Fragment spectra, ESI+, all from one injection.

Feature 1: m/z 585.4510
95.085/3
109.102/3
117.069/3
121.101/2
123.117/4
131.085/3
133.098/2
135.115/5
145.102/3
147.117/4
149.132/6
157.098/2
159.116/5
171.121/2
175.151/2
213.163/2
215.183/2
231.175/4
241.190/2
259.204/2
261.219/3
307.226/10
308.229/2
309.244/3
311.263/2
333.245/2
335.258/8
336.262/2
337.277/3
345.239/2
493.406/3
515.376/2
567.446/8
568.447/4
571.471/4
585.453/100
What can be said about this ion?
Best ion formula, uncertain: C37H61O5+. RT 681 s.
Peak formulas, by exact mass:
  585.453 C37H61O5+ (precursor)
  335.258 C21H35O3+
  307.226 C19H31O3+
  231.175 C16H23O+
  213.163 C16H21+
  159.116 C12H15+
  149.132 C11H17+
  147.117 C11H15+
  131.085 C10H11+
  123.117 C9H15+
  121.101 C9H13+
  117.069 C9H9+
  95.085 C7H11+

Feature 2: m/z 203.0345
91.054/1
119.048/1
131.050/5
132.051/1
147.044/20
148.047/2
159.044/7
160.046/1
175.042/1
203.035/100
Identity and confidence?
Ion formula C11H7O4+; adduct and structure open. Likely class: Coumarins and derivatives. RT 399 s.
Peak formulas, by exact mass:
  203.035 C11H7O4+ (precursor)
  159.044 C10H7O2+
  147.044 C9H7O2+
  131.050 C9H7O+
  119.048 C8H7O+

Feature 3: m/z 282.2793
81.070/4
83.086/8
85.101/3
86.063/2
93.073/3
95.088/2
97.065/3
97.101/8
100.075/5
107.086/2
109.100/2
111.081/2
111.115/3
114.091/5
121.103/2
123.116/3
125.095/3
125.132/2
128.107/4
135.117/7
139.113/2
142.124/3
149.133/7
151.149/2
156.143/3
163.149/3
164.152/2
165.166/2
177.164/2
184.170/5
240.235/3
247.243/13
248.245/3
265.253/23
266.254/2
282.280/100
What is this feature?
[M+H]+ of FA 18:1 amide, C18H35NO. RT 559 s.
Peak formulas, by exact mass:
  282.280 C18H36NO+ (precursor)
  265.253 C18H33O+
  184.170 C11H22NO+
  149.133 C11H17+
  135.117 C10H15+
  128.107 C7H14NO+
  125.132 C9H17+
  114.091 C6H12NO+
  111.081 C7H11O+
  107.086 C8H11+
  100.075 C5H10NO+
  97.101 C7H13+
  97.065 C6H9O+
  85.101 C6H13+
  83.086 C6H11+
  81.070 C6H9+

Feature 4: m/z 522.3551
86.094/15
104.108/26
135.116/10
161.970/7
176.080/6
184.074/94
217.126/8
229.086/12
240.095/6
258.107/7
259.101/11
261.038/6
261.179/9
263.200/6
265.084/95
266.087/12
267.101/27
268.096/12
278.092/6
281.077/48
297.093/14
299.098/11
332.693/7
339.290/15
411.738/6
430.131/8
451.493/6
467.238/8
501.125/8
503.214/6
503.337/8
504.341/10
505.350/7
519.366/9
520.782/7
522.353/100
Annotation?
Lipid: LPC 18:1 (C26H52NO7P, [M+H]+). RT 451 s.
Peak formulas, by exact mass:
  522.353 C26H53NO7P+ (precursor)
  339.290 C21H39O3+
  281.077 C10H18O7P+
  265.084 C10H18O6P+
  263.200 C17H27O2+
  229.086 C14H13O3+
  184.074 C5H15NO4P+
  104.108 C5H14NO+

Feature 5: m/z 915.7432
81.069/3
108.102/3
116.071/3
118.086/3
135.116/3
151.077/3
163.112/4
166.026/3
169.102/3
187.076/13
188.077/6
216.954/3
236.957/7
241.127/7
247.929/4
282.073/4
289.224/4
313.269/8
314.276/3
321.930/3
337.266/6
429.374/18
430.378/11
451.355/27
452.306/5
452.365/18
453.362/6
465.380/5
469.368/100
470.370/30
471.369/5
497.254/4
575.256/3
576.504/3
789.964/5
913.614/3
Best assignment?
Ion formula C58H100NaO6+; adduct and structure open. Another ion of the same compound would help confirm this. RT 745 s.
Peak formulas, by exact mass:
  469.368 C31H49O3+
  452.365 C31H48O2+•
  429.374 C29H49O2+
  163.112 C11H15O+

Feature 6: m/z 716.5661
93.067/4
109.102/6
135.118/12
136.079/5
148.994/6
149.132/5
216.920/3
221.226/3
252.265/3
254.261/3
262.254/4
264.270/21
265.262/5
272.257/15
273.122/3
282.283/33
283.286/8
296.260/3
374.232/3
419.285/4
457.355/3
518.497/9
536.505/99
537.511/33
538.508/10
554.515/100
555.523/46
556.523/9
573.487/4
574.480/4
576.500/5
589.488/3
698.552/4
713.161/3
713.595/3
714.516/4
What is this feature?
C40H78NO9+; most likely C40H77NO9 as [M+H]+. No structure assigned. Likely class: Sphingolipids. RT 708 s.
Peak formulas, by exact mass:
  573.487 C37H65O4+
  554.515 C34H68NO4+
  536.505 C34H66NO3+
  272.257 C16H34NO2+
  149.132 C11H17+
  109.102 C8H13+

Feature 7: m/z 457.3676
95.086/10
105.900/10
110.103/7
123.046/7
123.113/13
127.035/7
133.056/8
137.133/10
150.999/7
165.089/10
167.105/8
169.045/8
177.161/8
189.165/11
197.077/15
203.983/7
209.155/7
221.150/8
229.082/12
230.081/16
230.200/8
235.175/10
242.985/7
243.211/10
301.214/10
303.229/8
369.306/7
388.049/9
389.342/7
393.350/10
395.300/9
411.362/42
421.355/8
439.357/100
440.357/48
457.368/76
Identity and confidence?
Ion formula C30H49O3+; adduct and structure open. RT 648 s.
Peak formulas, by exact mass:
  457.368 C30H49O3+ (precursor)
  439.357 C30H47O2+
  411.362 C29H47O+
  393.350 C29H45+
  389.342 C26H45O2+
  243.211 C18H27+
  137.133 C10H17+
  95.086 C7H11+
Candidates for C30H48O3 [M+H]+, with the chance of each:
  Betulinic Acid, C=C(C)C1CCC2(C(=O)O)CCC3(C)C(CCC4C5(C)CCC(O)C(C)(C)C5CCC43C)C12 0.07
  Masticadienolic acid, CC(=CCCC(C)C1CCC2(C)C3=CCC4C(C)(C)C(O)CCC4(C)C3CCC12C)C(=O)O 0.06
  Katonic acid, CC1(C(=O)O)CCC2(C)CCC3(C)C(=CCC4C5(C)CCC(O)C(C)(C)C5CCC43C)C2C1 0.05
  something else 0.82

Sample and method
Organism: Citrus sinensis
Instrument: maXis 4G
Preparation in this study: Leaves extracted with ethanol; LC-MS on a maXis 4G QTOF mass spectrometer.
Method: maXis 4G LC-MS
Material: leaf
Extract: ethanol
Dataset: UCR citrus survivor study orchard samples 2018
